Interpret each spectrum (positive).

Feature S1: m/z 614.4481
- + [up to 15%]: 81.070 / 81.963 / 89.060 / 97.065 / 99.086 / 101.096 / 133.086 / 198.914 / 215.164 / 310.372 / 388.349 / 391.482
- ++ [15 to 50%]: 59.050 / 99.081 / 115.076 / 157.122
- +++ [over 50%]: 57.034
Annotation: Likely formula C30H60O11 ([M+NH4]+, ion C30H64NO11+). Retention 10.1 min.
Peaks:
- 57.034 C3H5O+
- 59.050 C3H7O+
- 89.060 C4H9O2+
- 99.081 C6H11O+
- 101.096 C6H13O+
- 115.076 C6H11O2+
- 133.086 C6H13O3+
- 157.122 C9H17O2+
- 215.164 C12H23O3+
Possible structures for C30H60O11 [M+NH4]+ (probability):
- C=CCOCC(C)OCC(C)OCC(C)OCC(C)OCC(C)OCC(C)OCC(C)OCCOCCOCCO (in silico) 7%
- CC(O)COC(C)COC(C)COC(C)COC(C)COC(C)COC(C)COC(C)COC(C)COCC1CO1 (in silico) 3%
- other 90%

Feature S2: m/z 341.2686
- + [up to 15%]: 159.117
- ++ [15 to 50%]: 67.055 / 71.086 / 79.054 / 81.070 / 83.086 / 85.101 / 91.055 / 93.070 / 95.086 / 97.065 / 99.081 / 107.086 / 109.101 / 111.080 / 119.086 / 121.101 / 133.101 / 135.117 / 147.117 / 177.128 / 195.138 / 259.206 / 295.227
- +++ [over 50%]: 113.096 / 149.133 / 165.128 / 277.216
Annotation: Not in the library, but it fragments like Sterebin A (CC(=O)C=CC1C(C)(O)C(O)C(O)C2C(C)(C)CCCC21C) offset by +30.0470 = +C2H6. That gives C20H36O4 ([M+H]+). The formula is firmer than the structure. Retention 10.1 min.
Peaks:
- 67.055 C5H7+
- 71.086 C5H11+
- 79.054 C6H7+
- 81.070 C6H9+
- 83.086 C6H11+
- 85.101 C6H13+
- 91.055 C7H7+
- 93.070 C7H9+
- 95.086 C7H11+
- 97.065 C6H9O+
- 99.081 C6H11O+
- 107.086 C8H11+
- 109.101 C8H13+
- 111.080 C7H11O+
- 113.096 C7H13O+
- 119.086 C9H11+
- 121.101 C9H13+
- 133.101 C10H13+
- 135.117 C10H15+
- 147.117 C11H15+
- 149.133 C11H17+
- 159.117 C12H15+
- 165.128 C11H17O+

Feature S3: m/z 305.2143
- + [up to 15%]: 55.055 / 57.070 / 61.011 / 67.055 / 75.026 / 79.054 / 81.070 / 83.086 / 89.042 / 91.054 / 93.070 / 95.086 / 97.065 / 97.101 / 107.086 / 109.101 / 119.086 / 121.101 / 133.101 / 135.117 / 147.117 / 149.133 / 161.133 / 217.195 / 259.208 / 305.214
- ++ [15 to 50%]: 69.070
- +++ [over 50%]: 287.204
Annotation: Likely formula C16H32O3S ([M+H]+, ion C16H33O3S+). Retention 10.2 min.
Peaks:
- 55.055 C4H7+
- 57.070 C4H9+
- 61.011 C2H5S+
- 67.055 C5H7+
- 69.070 C5H9+
- 81.070 C6H9+
- 83.086 C6H11+
- 93.070 C7H9+
- 95.086 C7H11+
- 97.101 C7H13+
- 109.101 C8H13+
- 121.101 C9H13+
- 135.117 C10H15+
- 287.204 C16H31O2S+ loss of H2O
- 305.214 precursor

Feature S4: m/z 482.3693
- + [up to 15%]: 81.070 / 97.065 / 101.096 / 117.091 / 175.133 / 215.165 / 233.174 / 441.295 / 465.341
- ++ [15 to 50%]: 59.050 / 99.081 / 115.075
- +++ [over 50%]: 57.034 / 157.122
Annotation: Likely formula C24H48O8 ([M+NH4]+, ion C24H52NO8+). Class: Organooxygen compounds. Retention 10.2 min.
Peaks:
- 57.034 C3H5O+
- 59.050 C3H7O+
- 81.070 C6H9+
- 99.081 C6H11O+
- 115.075 C6H11O2+
- 117.091 C6H13O2+
- 157.122 C9H17O2+
Possible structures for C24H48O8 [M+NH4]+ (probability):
- C=CCOCC(C)OCC(C)OCC(C)OCC(C)OCC(C)OCC(C)OCC(C)O (in silico) 22%
- other 78%

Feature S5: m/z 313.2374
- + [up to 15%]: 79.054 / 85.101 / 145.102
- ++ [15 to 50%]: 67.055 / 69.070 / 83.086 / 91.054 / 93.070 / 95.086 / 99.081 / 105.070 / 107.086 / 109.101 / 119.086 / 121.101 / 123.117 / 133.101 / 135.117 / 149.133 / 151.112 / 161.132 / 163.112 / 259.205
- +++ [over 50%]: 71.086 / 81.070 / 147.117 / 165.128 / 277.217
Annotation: Composition C18H33O4+; not identified further. Retention 10.2 min.
Peaks:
- 67.055 C5H7+
- 69.070 C5H9+
- 71.086 C5H11+
- 79.054 C6H7+
- 81.070 C6H9+
- 83.086 C6H11+
- 85.101 C6H13+
- 91.054 C7H7+
- 93.070 C7H9+
- 95.086 C7H11+
- 99.081 C6H11O+
- 105.070 C8H9+
- 107.086 C8H11+
- 109.101 C8H13+
- 119.086 C9H11+
- 121.101 C9H13+
- 123.117 C9H15+
- 133.101 C10H13+
- 135.117 C10H15+
- 145.102 C11H13+
- 147.117 C11H15+
- 149.133 C11H17+
- 151.112 C10H15O+
- 161.132 C12H17+
- 163.112 C11H15O+
- 165.128 C11H17O+
- 259.205 C18H27O+ loss of 3 H2O
- 277.217 C18H29O2+ loss of 2 H2O

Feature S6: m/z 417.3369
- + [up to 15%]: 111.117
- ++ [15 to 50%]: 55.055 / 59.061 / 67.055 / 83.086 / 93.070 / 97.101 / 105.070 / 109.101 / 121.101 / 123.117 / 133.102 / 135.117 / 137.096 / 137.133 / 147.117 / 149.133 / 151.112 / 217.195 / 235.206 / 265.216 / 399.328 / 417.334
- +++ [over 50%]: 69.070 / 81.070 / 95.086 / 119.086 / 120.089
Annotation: Composition C27H45O3+; not identified further. Retention 10.6 min.
Peaks:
- 55.055 C4H7+
- 67.055 C5H7+
- 69.070 C5H9+
- 81.070 C6H9+
- 83.086 C6H11+
- 93.070 C7H9+
- 95.086 C7H11+
- 97.101 C7H13+
- 105.070 C8H9+
- 109.101 C8H13+
- 111.117 C8H15+
- 119.086 C9H11+
- 121.101 C9H13+
- 123.117 C9H15+
- 133.102 C10H13+
- 135.117 C10H15+
- 137.096 C9H13O+
- 137.133 C10H17+
- 147.117 C11H15+
- 149.133 C11H17+
- 151.112 C10H15O+
- 217.195 C16H25+
- 235.206 C16H27O+
- 265.216 C17H29O2+
- 417.334 precursor
Possible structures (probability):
- Calcitriol, C=C1C(=CC=C2CCCC3(C)C2CCC3C(C)CCCC(C)(C)O)CC(O)CC1O as [M+H]+ 18%
- 3-[(6Z,9Z,12Z)-octadeca-6,9,12-trienoyl]oxynonanoic acid, CCCCCC=CCC=CCC=CCCCCC(=O)OC(CCCCCC)CC(=O)O as [M+H-H2O]+ 5%
- Secalciferol, C=C1CCC(O)CC1=CC=C1CCCC2(C)C1CCC2C(C)CCC(O)C(C)(C)O as [M+H]+ 4%
- CCC=CCC=CCC=CCCCCCC(=O)OC(CCCC)CCCCCC(=O)O as [M+H-H2O]+ 3%
- other 70%

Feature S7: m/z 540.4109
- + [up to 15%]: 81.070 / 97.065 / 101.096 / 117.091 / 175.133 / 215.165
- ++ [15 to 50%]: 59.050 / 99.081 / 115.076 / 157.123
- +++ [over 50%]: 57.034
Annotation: Likely formula C27H54O9 ([M+NH4]+, ion C27H58NO9+). Retention 10.6 min.
Peaks:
- 57.034 C3H5O+
- 59.050 C3H7O+
- 81.070 C6H9+
- 99.081 C6H11O+
- 101.096 C6H13O+
- 115.076 C6H11O2+
- 117.091 C6H13O2+
- 157.123 C9H17O2+
- 215.165 C12H23O3+
Possible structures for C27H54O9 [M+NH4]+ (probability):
- C=CCOCC(C)OCC(C)OCC(C)OCC(C)OCC(C)OCC(C)OCC(C)OCC(C)O (in silico) 19%
- C=CCOC(C)COC(C)COC(C)COC(C)COC(C)COC(C)COC(C)COC(C)CO (in silico) 3%
- other 78%

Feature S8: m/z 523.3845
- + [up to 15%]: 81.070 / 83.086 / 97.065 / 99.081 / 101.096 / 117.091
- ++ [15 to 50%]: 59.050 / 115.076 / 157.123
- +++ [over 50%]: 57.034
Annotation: Composition C27H55O9+; not identified further. Retention 10.6 min.
Peaks:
- 57.034 C3H5O+
- 59.050 C3H7O+
- 81.070 C6H9+
- 99.081 C6H11O+
- 115.076 C6H11O2+
- 117.091 C6H13O2+
- 157.123 C9H17O2+

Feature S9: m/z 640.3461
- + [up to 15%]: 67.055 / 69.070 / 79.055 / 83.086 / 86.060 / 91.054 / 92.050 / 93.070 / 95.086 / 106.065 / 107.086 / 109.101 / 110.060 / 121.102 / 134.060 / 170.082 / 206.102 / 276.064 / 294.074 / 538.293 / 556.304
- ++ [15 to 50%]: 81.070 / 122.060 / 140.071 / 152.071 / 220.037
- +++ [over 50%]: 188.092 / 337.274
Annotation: Likely formula C29H54NO12P ([M+H]+, ion C29H55NO12P+). Retention 10.6 min.
Peaks:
- 67.055 C5H7+
- 69.070 C5H9+
- 79.055 C6H7+
- 81.070 C6H9+
- 83.086 C6H11+
- 86.060 C4H8NO+
- 91.054 C7H7+
- 93.070 C7H9+
- 95.086 C7H11+
- 106.065 C7H8N+
- 107.086 C8H11+
- 109.101 C8H13+
- 110.060 C6H8NO+
- 121.102 C9H13+
- 122.060 C7H8NO+
- 134.060 C8H8NO+
- 140.071 C7H10NO2+
- 152.071 C8H10NO2+
- 170.082 C8H12NO3+
- 188.092 C8H14NO4+
- 206.102 C8H16NO5+
- 220.037 C7H11NO5P+
- 276.064 C10H15NO6P+
- 294.074 C10H17NO7P+
- 337.274 C21H37O3+
- 538.293 C28H45NO7P+
- 556.304 C28H47NO8P+ loss of CH8O4
Possible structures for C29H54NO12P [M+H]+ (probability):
- CCCCCC=CCC=CCCCCCCCC(=O)OCC(O)COP(=O)(O)OCCNCC1(O)OCC(O)C(O)C1O 39%
- CCCCCC=CCC=CCCCCCCCC(=O)OC(CO)COP(=O)(O)OCCNCC1(O)OCC(O)C(O)C1O 27%
- Hexosyl LPE 18:2, CCCCCC=CCC=CCCCCCCCC(=O)OC(CO)COP(=O)(O)OCCNC1OC(CO)C(O)C(O)C1O 6%
- other 28%

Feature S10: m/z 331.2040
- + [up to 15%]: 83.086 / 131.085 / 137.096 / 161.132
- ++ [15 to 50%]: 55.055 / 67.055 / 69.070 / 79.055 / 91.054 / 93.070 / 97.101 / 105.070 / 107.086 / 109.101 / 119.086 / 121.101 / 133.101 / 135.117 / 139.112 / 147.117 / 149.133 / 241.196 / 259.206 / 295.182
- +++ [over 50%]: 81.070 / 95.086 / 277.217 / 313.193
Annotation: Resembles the [M+H-H2O]+ spectrum of FA 18:1;O2 (m/z 297.2424); the precursor differs by +Cl -H. Ion formula C18H32ClO3+. Treat the relationship as a lead only. Retention 10.7 min.
Peaks:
- 55.055 C4H7+
- 67.055 C5H7+
- 69.070 C5H9+
- 79.055 C6H7+
- 81.070 C6H9+
- 83.086 C6H11+
- 91.054 C7H7+
- 93.070 C7H9+
- 95.086 C7H11+
- 97.101 C7H13+
- 105.070 C8H9+
- 107.086 C8H11+
- 109.101 C8H13+
- 119.086 C9H11+
- 121.101 C9H13+
- 131.085 C10H11+
- 133.101 C10H13+
- 135.117 C10H15+
- 139.112 C9H15O+
- 147.117 C11H15+
- 149.133 C11H17+
- 161.132 C12H17+
- 295.182 C18H28ClO+ loss of 2 H2O
- 313.193 C18H30ClO2+ loss of H2O

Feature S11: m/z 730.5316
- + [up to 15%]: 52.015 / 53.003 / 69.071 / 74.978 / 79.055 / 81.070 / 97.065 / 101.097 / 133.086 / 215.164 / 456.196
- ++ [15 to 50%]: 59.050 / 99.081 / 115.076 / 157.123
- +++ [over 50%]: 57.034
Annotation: Likely formula C36H72O13 ([M+NH4]+, ion C36H76NO13+). Retention 10.8 min.
Peaks:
- 57.034 C3H5O+
- 59.050 C3H7O+
- 81.070 C6H9+
- 97.065 C6H9O+
- 99.081 C6H11O+
- 101.097 C6H13O+
- 115.076 C6H11O2+
- 157.123 C9H17O2+
Possible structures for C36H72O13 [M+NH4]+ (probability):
- CC(O)COC(C)COC(C)COC(C)COC(C)COC(C)COC(C)COC(C)COC(C)COC(C)COC(C)COCC1CO1 (in silico) 5%
- CC(CO)OCC(C)OCC(C)OCC(C)OCC(C)OCC(C)OCC(C)OCC(C)OCC(C)OCC(C)OCC(C)OCC1CO1 (in silico) 4%
- C=CCOCC(C)OCC(C)OCC(C)OCC(C)OCC(C)OCC(C)OCC(C)OCC(C)OCC(C)OCCOCCOCCO (in silico) 3%
- other 88%

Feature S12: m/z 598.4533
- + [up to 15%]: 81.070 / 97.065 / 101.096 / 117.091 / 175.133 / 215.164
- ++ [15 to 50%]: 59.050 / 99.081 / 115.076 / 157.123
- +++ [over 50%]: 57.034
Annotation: Likely formula C30H60O10 ([M+NH4]+, ion C30H64NO10+). Retention 10.9 min.
Peaks:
- 57.034 C3H5O+
- 59.050 C3H7O+
- 81.070 C6H9+
- 97.065 C6H9O+
- 99.081 C6H11O+
- 101.096 C6H13O+
- 115.076 C6H11O2+
- 117.091 C6H13O2+
- 157.123 C9H17O2+
Possible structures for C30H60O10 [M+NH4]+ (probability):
- C=CCOCC(C)OCC(C)OCC(C)OCC(C)OCC(C)OCC(C)OCC(C)OCC(C)OCC(C)O (in silico) 18%
- C=CCOC(C)COC(C)COC(C)COC(C)COC(C)COC(C)COC(C)COC(C)COC(C)CO (in silico) 5%
- other 77%

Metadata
Instrument: Q Exactive
Method: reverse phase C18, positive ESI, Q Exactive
Material: Burger
Extract: methanol-water 4:1
Dataset: Burger ingredients common human diet
